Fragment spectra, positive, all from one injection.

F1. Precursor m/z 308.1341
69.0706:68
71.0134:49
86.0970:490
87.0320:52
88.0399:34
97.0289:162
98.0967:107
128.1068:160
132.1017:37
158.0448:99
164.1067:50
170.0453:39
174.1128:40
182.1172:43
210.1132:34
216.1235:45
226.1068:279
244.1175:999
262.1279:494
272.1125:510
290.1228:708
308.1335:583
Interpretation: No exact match. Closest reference: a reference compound, CC(C)(C)C(N)C(=O)OCC(=O)C(O)C(O)C(O)CO ([M+H]+ 294.1547), shifted by +13.9793 (+O -H2). (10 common, 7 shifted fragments) Likely C12H21NO8, observed as [M+H]+. Reads as CH2 oxidized to a carbonyl. The scaffold is a hypothesis. tR 25 s.
Peaks:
69.0706 C5H9+
86.0970 C5H12N+
97.0289 C5H5O2+
98.0967 C6H12N+
128.1068 C7H14NO+
132.1017 C6H14NO2+
164.1067 C10H14NO+
210.1132 C11H16NO3+
226.1068 C11H16NO4+
244.1175 C11H18NO5+
262.1279 C11H20NO6+
272.1125 C12H18NO6+
290.1228 C12H20NO7+
308.1335 C12H22NO8+ precursor

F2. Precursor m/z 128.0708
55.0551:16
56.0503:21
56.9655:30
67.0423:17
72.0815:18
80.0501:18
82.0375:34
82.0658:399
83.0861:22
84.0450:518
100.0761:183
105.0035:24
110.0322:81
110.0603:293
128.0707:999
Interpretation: Ion formula C6H10NO2+; adduct and structure open. Confidence 1.00. tR 30 s.
Possible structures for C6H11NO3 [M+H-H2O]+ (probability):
13% 4-amino-5-oxohexanoic acid, CC(=O)C(N)CCC(=O)O
3% Allysine, NC(CCCC=O)C(=O)O
84% none of these
Peaks:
82.0658 C5H8N+
84.0450 C4H6NO+
100.0761 C5H10NO+
110.0603 C6H8NO+
128.0707 C6H10NO2+ precursor

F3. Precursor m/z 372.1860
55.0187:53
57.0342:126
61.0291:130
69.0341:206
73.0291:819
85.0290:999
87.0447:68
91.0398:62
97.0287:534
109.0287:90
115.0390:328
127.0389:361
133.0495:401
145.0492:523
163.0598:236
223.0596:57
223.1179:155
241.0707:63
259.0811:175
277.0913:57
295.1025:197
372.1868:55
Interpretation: Ion C14H30NO10+, likely [M+NH4]+ of C14H26O10; structure open. Class: Organooxygen compounds. Confidence 0.91. tR 35 s.
Possible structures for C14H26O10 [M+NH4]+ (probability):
16% CCCOC1OC(COC2OCC(O)C(O)C2O)C(O)C(O)C1O
4% CC(C)OC1OC(COC2OCC(O)C(O)C2O)C(O)C(O)C1O
3% CC(C)OC1OC(COC2OCC(O)(CO)C2O)C(O)C(O)C1O
77% none of these
Peaks:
55.0187 C3H3O+
57.0342 C3H5O+
61.0291 C2H5O2+
69.0341 C4H5O+
73.0291 C3H5O2+
85.0290 C4H5O2+
87.0447 C4H7O2+
91.0398 C3H7O3+
97.0287 C5H5O2+
109.0287 C6H5O2+
115.0390 C5H7O3+
127.0389 C6H7O3+
133.0495 C5H9O4+
145.0492 C6H9O4+
163.0598 C6H11O5+
223.1179 C9H19O6+
241.0707 C11H13O6+
259.0811 C11H15O7+
277.0913 C11H17O8+
295.1025 C11H19O9+
372.1868 C14H30NO10+ precursor

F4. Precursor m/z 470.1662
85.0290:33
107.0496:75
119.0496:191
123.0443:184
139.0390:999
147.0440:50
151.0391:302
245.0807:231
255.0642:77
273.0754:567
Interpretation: Ion C21H28NO11+, likely [M+NH4]+ of C21H24O11; structure open. Confidence 0.98. tR 36 s.
Peaks:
107.0496 C7H7O+
119.0496 C8H7O+
123.0443 C7H7O2+
139.0390 C7H7O3+
147.0440 C9H7O2+
151.0391 C8H7O3+
245.0807 C14H13O4+
273.0754 C15H13O5+

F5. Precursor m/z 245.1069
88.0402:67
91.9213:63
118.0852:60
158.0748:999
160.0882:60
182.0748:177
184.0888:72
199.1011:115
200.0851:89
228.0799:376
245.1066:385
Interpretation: Formula C9H16N4O2S ([M+H]+), rings plus double bonds: 4. No structure assigned. tR 43 s.
Peaks:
88.0402 C3H6NO2+
158.0748 C6H12N3S+
160.0882 C9H10N3+
182.0748 C8H12N3S+
199.1011 C8H15N4S+
200.0851 C8H14N3OS+
228.0799 C9H14N3O2S+
245.1066 C9H17N4O2S+ precursor

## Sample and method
Species: Solanum tuberosum
MS platform: Orbitrap
Extract: methanol with 1% acetic acid
Material: tuber skin (periderm)
Accession: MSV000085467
